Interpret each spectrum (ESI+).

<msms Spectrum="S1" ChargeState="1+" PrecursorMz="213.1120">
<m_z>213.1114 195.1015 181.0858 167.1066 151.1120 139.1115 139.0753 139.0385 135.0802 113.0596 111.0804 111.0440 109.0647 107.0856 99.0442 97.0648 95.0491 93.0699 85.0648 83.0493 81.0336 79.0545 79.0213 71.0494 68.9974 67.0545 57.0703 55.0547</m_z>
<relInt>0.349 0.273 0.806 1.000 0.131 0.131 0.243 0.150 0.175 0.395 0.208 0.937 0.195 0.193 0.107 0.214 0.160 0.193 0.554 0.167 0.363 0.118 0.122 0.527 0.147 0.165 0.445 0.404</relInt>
<label>"C11H17O4+ precursor" "C11H15O3+ (H2O lost)" "C10H13O3+ (CH4O lost)" "C10H15O2+ (CH2O2 lost)" "C10H15O+ (CH2O3 lost)" "C9H15O+ (C2H2O3 lost)" "C8H11O2+ (C3H6O2 lost)" "C7H7O3+ (C4H10O lost)" "C9H11O+ (C2H6O3 lost)" "C6H9O2+ (C5H8O2 lost)" "C7H11O+ (C4H6O3 lost)" "C6H7O2+ (C5H10O2 lost)" "C7H9O+ (C4H8O3 lost)" "C8H11+ (C3H6O4 lost)" "C5H7O2+ (C6H10O2 lost)" "C6H9O+ (C5H8O3 lost)" "C6H7O+ (C5H10O3 lost)" "C7H9+ (C4H8O4 lost)" "C5H9O+ (C6H8O3 lost)" "C5H7O+ (C6H10O3 lost)" "C5H5O+ (C6H12O3 lost)" "C6H7+ (C5H10O4 lost)" "" "C4H7O+ (C7H10O3 lost)" "C3HO2+ (C8H16O2 lost)" "C5H7+ (C6H10O4 lost)" "C4H9+ (C7H8O4 lost)" "C4H7+ (C7H10O4 lost)"</label>
</msms>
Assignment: Ion C11H17O4+, likely [M+H]+ of C11H16O4; structure open. (p = 0.77). Eluted at 0.9 min.
Possible structures for C11H16O4 [M+H]+ (probability): 14% 4-methoxy-2-pentanoyl-2,3-dihydropyran-6-one, CCCCC(=O)C1CC(OC)=CC(=O)O1 | 3% 3-methoxy-2-(2-oxohexyl)-2H-furan-5-one, CCCCC(=O)CC1OC(=O)C=C1OC | 83% not listed

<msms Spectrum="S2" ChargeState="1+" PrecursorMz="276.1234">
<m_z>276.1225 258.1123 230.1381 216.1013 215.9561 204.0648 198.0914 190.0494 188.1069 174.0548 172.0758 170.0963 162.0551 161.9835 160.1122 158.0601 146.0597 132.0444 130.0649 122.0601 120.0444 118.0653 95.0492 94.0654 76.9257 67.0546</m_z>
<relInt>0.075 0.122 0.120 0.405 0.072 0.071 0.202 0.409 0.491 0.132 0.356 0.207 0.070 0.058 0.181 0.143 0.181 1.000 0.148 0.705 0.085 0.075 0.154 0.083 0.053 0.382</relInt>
<label>"C15H18NO4+ precursor" "C15H16NO3+ (H2O lost)" "" "C13H14NO2+ (C2H4O2 lost)" "" "C11H10NO3+ (C4H8O lost)" "C13H12NO+ (C2H6O3 lost)" "C10H8NO3+ (C5H10O lost)" "C12H14NO+ (C3H4O3 lost)" "C10H8NO2+ (C5H10O2 lost)" "" "C12H12N+ (C3H6O4 lost)" "" "" "C11H14N+ (C4H4O4 lost)" "C10H8NO+ (C5H10O3 lost)" "C9H8NO+ (C6H10O3 lost)" "C8H6NO+ (C7H12O3 lost)" "C9H8N+ (C6H10O4 lost)" "C7H8NO+ (C8H10O3 lost)" "" "C8H8N+ (C7H10O4 lost)" "" "" "" ""</label>
</msms>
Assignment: Tentative: Obscurolide A2 (C15H17NO4, [M+H]+), CC(O)C=CC1OC(=O)CC1Nc1ccc(C=O)cc1, or a close isomer. (Benzenoids > Benzene and substituted derivatives). Eluted at 1.6 min.

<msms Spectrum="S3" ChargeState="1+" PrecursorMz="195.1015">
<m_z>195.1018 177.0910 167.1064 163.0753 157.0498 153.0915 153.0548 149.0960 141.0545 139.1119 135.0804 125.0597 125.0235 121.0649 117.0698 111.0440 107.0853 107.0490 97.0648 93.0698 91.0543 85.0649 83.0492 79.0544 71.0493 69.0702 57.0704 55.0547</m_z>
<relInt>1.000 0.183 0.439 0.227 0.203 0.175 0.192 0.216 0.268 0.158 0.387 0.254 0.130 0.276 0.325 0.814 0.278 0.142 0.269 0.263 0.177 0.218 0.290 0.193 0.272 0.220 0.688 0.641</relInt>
<label>"C11H15O3+ precursor" "C11H13O2+ (H2O lost)" "C10H15O2+ (CO lost)" "C10H11O2+ (CH4O lost)" "" "C9H13O2+ (C2H2O lost)" "C8H9O3+ (C3H6 lost)" "C10H13O+ (CH2O2 lost)" "C7H9O3+ (C4H6 lost)" "C9H15O+ (C2O2 lost)" "C9H11O+ (C2H4O2 lost)" "C7H9O2+ (C4H6O lost)" "C6H5O3+ (C5H10 lost)" "C8H9O+ (C3H6O2 lost)" "C9H9+ (C2H6O3 lost)" "C6H7O2+ (C5H8O lost)" "C8H11+ (C3H4O3 lost)" "C7H7O+ (C4H8O2 lost)" "C6H9O+ (C5H6O2 lost)" "C7H9+ (C4H6O3 lost)" "C7H7+ (C4H8O3 lost)" "C5H9O+ (C6H6O2 lost)" "C5H7O+ (C6H8O2 lost)" "C6H7+ (C5H8O3 lost)" "C4H7O+ (C7H8O2 lost)" "C5H9+ (C6H6O3 lost)" "C4H9+ (C7H6O3 lost)" "C4H7+ (C7H8O3 lost)"</label>
</msms>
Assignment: Ion formula C11H15O3+; adduct and structure open. (p = 1.00). Eluted at 1.0 min.

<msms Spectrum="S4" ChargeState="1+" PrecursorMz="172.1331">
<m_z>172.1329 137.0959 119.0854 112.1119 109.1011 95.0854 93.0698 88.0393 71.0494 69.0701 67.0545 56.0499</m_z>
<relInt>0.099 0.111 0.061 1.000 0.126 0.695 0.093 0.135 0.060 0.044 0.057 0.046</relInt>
<label>"C9H18NO2+ precursor" "C9H13O+ (H2O + NH3 lost)" "C9H11+ (2 H2O + NH3 lost)" "C7H14N+ (C2H4O2 lost)" "C8H13+ (CH5NO2 lost)" "C7H11+ (C2H7NO2 lost)" "C7H9+ (C2H9NO2 lost)" "C3H6NO2+ (C6H12 lost)" "C4H7O+ (C5H11NO lost)" "C5H9+ (C4H9NO2 lost)" "C5H7+ (C4H11NO2 lost)" "C3H6N+ (C6H12O2 lost)"</label>
</msms>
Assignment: Ion formula C9H18NO2+; adduct and structure open. Likely class: Carboxylic acids and derivatives. (p = 1.00). Eluted at 0.7 min.

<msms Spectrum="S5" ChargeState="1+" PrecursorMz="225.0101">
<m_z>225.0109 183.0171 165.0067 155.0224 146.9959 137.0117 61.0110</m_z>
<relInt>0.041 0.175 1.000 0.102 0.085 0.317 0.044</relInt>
<label>"C7H10KN2O2S+ precursor" "" "C5H6KN2O2+ (C2H4S lost)" "C4H8KN2O2+ (C3H2S lost)" "C5H4KN2O+ (C2H6OS lost)" "C4H6KN2O+ (C3H4OS lost)" "C2H5S+ (C5H5KN2O2 lost)"</label>
</msms>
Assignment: Ion formula probably C7H10KN2O2S+. (p = 0.85). Eluted at 0.6 min.

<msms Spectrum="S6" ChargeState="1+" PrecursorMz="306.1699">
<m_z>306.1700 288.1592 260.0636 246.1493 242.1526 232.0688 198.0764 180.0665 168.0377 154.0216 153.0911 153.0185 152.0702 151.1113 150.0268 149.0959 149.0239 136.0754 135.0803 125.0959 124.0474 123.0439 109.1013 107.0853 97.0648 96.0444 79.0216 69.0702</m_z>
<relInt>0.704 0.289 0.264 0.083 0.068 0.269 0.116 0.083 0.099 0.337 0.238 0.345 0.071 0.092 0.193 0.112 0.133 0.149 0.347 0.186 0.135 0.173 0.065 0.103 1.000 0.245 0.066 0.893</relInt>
<label>"C17H24NO4+ precursor" "C17H22NO3+ (H2O lost)" "" "C15H20NO2+ (C2H4O2 lost)" "" "" "C9H12NO4+ (C8H12 lost)" "" "" "" "C9H13O2+ (C8H11NO2 lost)" "C7H5O4+ (C10H19N lost)" "C8H10NO2+ (C9H14O2 lost)" "C10H15O+ (C7H9NO3 lost)" "" "C10H13O+ (C7H11NO3 lost)" "C8H5O3+ (C9H19NO lost)" "C8H10NO+ (C9H14O3 lost)" "C9H11O+ (C8H13NO3 lost)" "C8H13O+ (C9H11NO3 lost)" "" "C7H7O2+ (C10H17NO2 lost)" "C8H13+ (C9H11NO4 lost)" "C8H11+ (C9H13NO4 lost)" "C6H9O+" "C5H6NO+" "" "C5H9+"</label>
</msms>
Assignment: Ion formula C17H24NO4+; adduct and structure open. (p = 0.99). Eluted at 0.6 min.

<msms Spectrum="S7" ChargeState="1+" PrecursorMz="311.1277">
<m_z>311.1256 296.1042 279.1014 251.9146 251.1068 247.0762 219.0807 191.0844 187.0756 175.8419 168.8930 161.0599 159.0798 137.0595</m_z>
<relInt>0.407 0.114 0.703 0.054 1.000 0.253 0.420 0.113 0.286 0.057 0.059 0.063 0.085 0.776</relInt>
<label>"C19H19O4+ precursor" "C18H16O4+•" "C18H15O3+ (CH4O lost)" "" "C17H15O2+ (C2H4O2 lost)" "C17H11O2+ (C2H8O2 lost)" "C16H11O+ (C3H8O3 lost)" "" "C12H11O2+ (C7H8O2 lost)" "" "" "C10H9O2+ (C9H10O2 lost)" "C11H11O+ (C8H8O3 lost)" "C8H9O2+ (C11H10O2 lost)"</label>
</msms>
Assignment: Ion formula C19H19O4+; adduct and structure open. (p = 0.99). Eluted at 0.9 min.

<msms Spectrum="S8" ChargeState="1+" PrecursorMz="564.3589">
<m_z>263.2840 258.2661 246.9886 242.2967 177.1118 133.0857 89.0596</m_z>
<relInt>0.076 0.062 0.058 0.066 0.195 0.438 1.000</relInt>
<label>"" "" "" "" "C8H17O4+" "C6H13O3+" "C4H9O2+"</label>
</msms>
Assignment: [M+NH4]+ of C24H50O13: dodecaethylene glycol, OCCOCCOCCOCCOCCOCCOCCOCCOCCOCCOCCOCCO, or an isomer much like it. Likely class: Organooxygen compounds. (p = 0.92). Eluted at 0.7 min.
Possible structures for C24H50O13 [M+NH4]+ (probability): 47% dodecaethylene glycol, OCCOCCOCCOCCOCCOCCOCCOCCOCCOCCOCCOCCO | 53% not listed

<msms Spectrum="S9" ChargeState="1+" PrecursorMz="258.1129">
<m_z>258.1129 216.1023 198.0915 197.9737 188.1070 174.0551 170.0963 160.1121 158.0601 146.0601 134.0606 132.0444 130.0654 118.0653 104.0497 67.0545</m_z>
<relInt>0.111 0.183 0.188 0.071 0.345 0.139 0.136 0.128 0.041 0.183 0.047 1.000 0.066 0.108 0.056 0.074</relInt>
<label>"C15H16NO3+ precursor" "C13H14NO2+ (C2H2O lost)" "C13H12NO+ (C2H4O2 lost)" "" "C12H14NO+ (C3H2O2 lost)" "C10H8NO2+ (C5H8O lost)" "C12H12N+ (C3H4O3 lost)" "C11H14N+ (C4H2O3 lost)" "C10H8NO+ (C5H8O2 lost)" "C9H8NO+ (C6H8O2 lost)" "C8H8NO+ (C7H8O2 lost)" "C8H6NO+ (C7H10O2 lost)" "C9H8N+ (C6H8O3 lost)" "C8H8N+ (C7H8O3 lost)" "C7H6N+ (C8H10O3 lost)" ""</label>
</msms>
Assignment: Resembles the [M+H-H2O]+ spectrum of 4-[[2-[(E)-1-hydroxybut-2-enyl]-5-oxooxolan-3-yl]amino]benzoic acid (CC=CC(O)C1OC(=O)CC1Nc1ccc(C(=O)O)cc1, m/z 274.1074); the precursor differs by -O. Ion formula C15H16NO3+. The scaffold is a hypothesis. Eluted at 1.6 min.

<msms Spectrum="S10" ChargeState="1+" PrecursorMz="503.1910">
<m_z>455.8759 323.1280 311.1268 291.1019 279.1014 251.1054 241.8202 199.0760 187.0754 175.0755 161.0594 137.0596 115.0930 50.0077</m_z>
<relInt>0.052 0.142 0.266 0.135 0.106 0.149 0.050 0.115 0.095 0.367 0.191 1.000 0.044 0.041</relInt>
<label>"" "C20H19O4+ (C6H12O6 lost)" "C19H19O4+ (C7H12O6 lost)" "C19H15O3+" "C18H15O3+" "" "" "C13H11O2+" "C12H11O2+" "C11H11O2+" "C10H9O2+" "C8H9O2+" "" ""</label>
</msms>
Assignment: Ion formula C26H31O10+; adduct and structure open. (p = 1.00). Eluted at 0.9 min.

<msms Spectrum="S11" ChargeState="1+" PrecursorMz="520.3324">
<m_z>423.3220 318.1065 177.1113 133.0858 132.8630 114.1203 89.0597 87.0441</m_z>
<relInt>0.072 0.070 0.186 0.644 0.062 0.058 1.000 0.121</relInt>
<label>"" "" "C8H17O4+ from *CCOCCOCCOCCO" "C6H13O3+ from *CCOCCOCCO" "" "" "C4H9O2+ from *CCOCCO" "C4H7O2+"</label>
</msms>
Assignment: Best structure, with high confidence: undecaethylene glycol, OCCOCCOCCOCCOCCOCCOCCOCCOCCOCCOCCO (C22H46O12, [M+NH4]+). Likely class: Organooxygen compounds. (p = 0.95). Eluted at 0.7 min.
Possible structures for C22H46O12 [M+NH4]+ (probability): 95% undecaethylene glycol, OCCOCCOCCOCCOCCOCCOCCOCCOCCOCCOCCO | 5% not listed

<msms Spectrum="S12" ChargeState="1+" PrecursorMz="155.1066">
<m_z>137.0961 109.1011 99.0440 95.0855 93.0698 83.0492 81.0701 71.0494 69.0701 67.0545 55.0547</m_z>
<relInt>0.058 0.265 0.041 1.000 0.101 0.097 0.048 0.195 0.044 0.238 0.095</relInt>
<label>"C9H13O+ (H2O lost)" "C8H13+ (CH2O2 lost)" "C5H7O2+ (C4H8 lost)" "C7H11+ (C2H4O2 lost)" "C7H9+ (C2H6O2 lost)" "C5H7O+ (C4H8O lost)" "C6H9+ (C3H6O2 lost)" "C4H7O+ (C5H8O lost)" "C5H9+ (C4H6O2 lost)" "C5H7+ (C4H8O2 lost)" "C4H7+ (C5H8O2 lost)"</label>
</msms>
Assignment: Ion C9H15O2+, likely [M+H]+ of C9H14O2; structure open. (p = 0.80). Eluted at 0.8 min.
Possible structures for C9H14O2 [M+H]+ (probability): 21% 5-pent-1-enyloxolan-2-one, CCCC=CC1CCC(=O)O1 | 79% not listed

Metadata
MS platform: Q Exactive
Preparation in this study: Natural product library plates analysed by LC-MS/MS, Q Exactive, positive ionisation mode.
Material: natural product library plate
Method: Q Exactive, positive mode
Study: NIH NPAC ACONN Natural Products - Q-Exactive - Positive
